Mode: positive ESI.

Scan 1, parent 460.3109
(89.0602, 10000) "C4H9O2+"
(133.0859, 7651) "C6H13O3+"
(177.1120, 2225) "C8H17O4+"
(87.0446, 1478) "C4H7O2+"
(443.2859, 925) "C20H43O10+ (NH3 lost)"
(358.2556, 834)
(147.1018, 554) "C7H15O3+"
(221.1385, 417) "C10H21O5+"
(103.0757, 415) "C5H11O2+"
(131.0704, 394)
(175.0969, 303)
(191.1279, 250)
(235.1532, 238)
(283.1748, 225)
C20H46NO10+; most likely C20H42O10 as [M+NH4]+. No structure assigned. Elutes at 3.7 min.

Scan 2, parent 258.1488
(158.0600, 10000) "C10H8NO+"
(258.1488, 5210) "precursor"
(130.0653, 1924) "C9H8N+"
C16H20NO2+; most likely C16H19NO2 as [M+H]+. No structure assigned. Elutes at 3.6 min.

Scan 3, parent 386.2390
(87.0446, 10000) "C4H7O2+"
(317.0570, 1216)
(89.0602, 1186) "C4H9O2+"
(133.0860, 925) "C6H13O3+"
(369.2114, 721) "C16H33O9+ (NH3 lost)"
(345.0523, 486)
(136.0758, 463)
(301.0627, 284)
(177.1124, 222)
C16H36NO9+; most likely C16H32O9 as [M+NH4]+. No structure assigned. Elutes at 3.5 min.
Chance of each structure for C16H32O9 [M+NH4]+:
CC(=O)OCCOCCOCCOCCOCCOCCOCCO (in silico) 0.07
COC(=O)CCOCCOCCOCCOCCOCCOCCO 0.03
none of these 0.90

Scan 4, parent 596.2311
(149.0233, 10000) "C8H5O3+"
(89.0602, 3088) "C4H9O2+"
(193.0495, 2605) "C10H9O4+"
(473.1448, 2430)
(281.1017, 1693) "C14H17O6+"
(237.0756, 1257) "C12H13O5+"
(345.0536, 783)
(317.0576, 710)
(133.0859, 470) "C6H13O3+"
(303.0796, 362)
(301.0634, 208)
(386.1292, 208)
C28H38NO13+; most likely C28H34O13 as [M+NH4]+. No structure assigned. Elutes at 3.5 min.
Chance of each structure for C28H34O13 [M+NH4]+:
O=C(OCCOCCO)c1ccccc1C(=O)OCCOCCOC(=O)c1ccccc1C(=O)OCCOCCO 0.16
none of these 0.84

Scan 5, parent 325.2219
(133.0860, 10000) "C6H13O3+"
(75.0447, 8506) "C3H7O2+"
(115.0756, 6309) "C6H11O2+"
(173.1172, 3245) "C9H17O3+"
(191.1277, 3096) "C9H19O4+"
(325.2220, 2915) "precursor"
(117.0912, 2893) "C6H13O2+"
(99.0808, 2705) "C6H11O+"
(113.0600, 2686) "C6H9O2+"
(97.0652, 1956) "C6H9O+"
(91.0394, 976) "C3H7O3+"
(249.1697, 830) "C12H25O5+ (C3H8O2 lost)"
(85.0651, 414) "C5H9O+"
(267.1803, 378)
(175.1331, 364)
(130.0653, 284)
(131.0705, 266)
(209.1382, 226)
(87.0444, 212)
C15H33O7+; most likely C15H32O7 as [M+H]+. No structure assigned. Elutes at 3.7 min.
Chance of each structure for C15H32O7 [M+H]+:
CC(CO)OCC(C)OCC(C)OCC(C)OCC(O)CO (in silico) 0.06
CC(O)COC(C)COC(C)COC(C)COCC(O)CO (in silico) 0.06
none of these 0.88

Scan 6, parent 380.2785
(148.0967, 10000) "C6H14NO3+"
(87.0445, 2279) "C4H7O2+"
(88.0762, 2196) "C4H10NO+"
(233.1898, 1897) "C16H25O+"
(380.2792, 1362) "precursor"
(149.0960, 1000) "C10H13O+"
(163.1117, 668) "C11H15O+"
(135.0804, 555) "C9H11O+"
(121.0649, 494) "C8H9O+"
(205.1008, 412) "C16H13+"
(242.1640, 338)
(177.1274, 299)
(238.1189, 246)
Composition C22H38NO4+; not identified further. Elutes at 3.8 min.

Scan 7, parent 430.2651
(87.0446, 10000) "C4H7O2+"
(89.0602, 1641) "C4H9O2+"
(133.0859, 1100) "C6H13O3+"
(413.2372, 549)
(177.1119, 289)
(131.0705, 259)
(175.0477, 240)
(267.1105, 220)
C18H40NO10+; most likely C18H36O10 as [M+NH4]+. No structure assigned. Elutes at 3.7 min.
Chance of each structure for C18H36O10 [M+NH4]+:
CC(=O)OCCOCCOCCOCCOCCOCCOCCOCCO (in silico) 0.19
OCCOCCOCCOC=COCCOCCOCCOCCOCCO 0.04
none of these 0.77

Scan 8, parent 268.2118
(117.0912, 10000) "C6H13O2+"
(251.1852, 8540) "C12H27O5+ (NH3 lost)"
(175.1329, 2607) "C9H19O3+ (C3H11NO2 lost)"
(227.1389, 759)
(115.0756, 600) "C6H11O2+"
(99.0808, 514) "C6H11O+"
(233.1747, 489) "C12H25O4+ (H2O + NH3 lost)"
(86.0970, 325)
(135.1017, 268)
C12H30NO5+; most likely C12H26O5 as [M+NH4]+. No structure assigned. Elutes at 3.6 min.
Chance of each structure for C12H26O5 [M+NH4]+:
3-[3-[3-(3-hydroxypropoxy)propoxy]propoxy]propan-1-ol, OCCCOCCCOCCCOCCCO 0.22
CC(O)COCC(C)OC(C)COCC(C)O 0.10
CC(O)COC(C)COCC(C)OCC(C)O 0.03
none of these 0.65

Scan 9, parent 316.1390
(149.0233, 10000) "C8H5O3+"
(193.0495, 3591)
(281.1017, 1053) "C14H17O6+ (H2O + NH3 lost)"
(89.0602, 909) "C4H9O2+"
(237.0755, 368)
C14H22NO7+; most likely C14H18O7 as [M+NH4]+. No structure assigned. Elutes at 3.6 min.
Chance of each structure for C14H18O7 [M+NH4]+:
4-[2-[2-(2-hydroxyethoxy)ethoxy]ethoxycarbonyl]benzoic acid, O=C(O)c1ccc(C(=O)OCCOCCOCCO)cc1 0.08
2-[2-[2-(2-hydroxyethoxy)ethoxy]ethoxycarbonyl]benzoic acid, O=C(O)c1ccccc1C(=O)OCCOCCOCCO 0.07
O=C(OCCO)c1ccccc1C(=O)OCCOCCO (in silico) 0.04
none of these 0.81

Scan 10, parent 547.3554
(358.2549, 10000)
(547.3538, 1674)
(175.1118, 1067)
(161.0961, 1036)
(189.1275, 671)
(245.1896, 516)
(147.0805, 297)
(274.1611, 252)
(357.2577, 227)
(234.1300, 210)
Unknown. Elutes at 3.7 min.

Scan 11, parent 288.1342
(195.0764, 10000) "C9H11N2O3+ (C6H7N lost)"
(125.0711, 4114) "C6H9N2O+"
(153.0658, 1547) "C7H9N2O2+"
(288.1338, 769) "precursor"
(174.0549, 681) "C10H8NO2+"
Composition C15H18N3O3+; not identified further. Elutes at 3.7 min.

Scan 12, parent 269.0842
(223.0785, 10000) "C12H15O2S+ (CH2O2 lost)"
(208.0551, 8857) "C11H12O2S+•"
(251.0734, 7212) "C13H15O3S+ (H2O lost)"
(269.0839, 2148) "precursor"
(197.0629, 754) "C10H13O2S+ (C3H4O2 lost)"
(181.0316, 554) "C9H9O2S+ (C4H8O2 lost)"
(191.0523, 553) "C11H11OS+ (C2H6O3 lost)"
(160.0880, 378)
(252.1884, 238)
C13H17O4S+; most likely C13H16O4S as [M+H]+. No structure assigned. Elutes at 3.7 min.

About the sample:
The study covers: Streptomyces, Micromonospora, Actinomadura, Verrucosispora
Mass spectrometer: Q Exactive
Study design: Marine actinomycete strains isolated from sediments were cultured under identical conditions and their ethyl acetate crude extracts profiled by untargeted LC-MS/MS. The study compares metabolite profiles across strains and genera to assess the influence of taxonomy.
Sample metadata: medium: medium A1; extract: ethyl acetate; strain: PTE-011; method: Q Exactive, C18, positive mode; time: 7 days; material: bacterial culture crude extract
Dataset: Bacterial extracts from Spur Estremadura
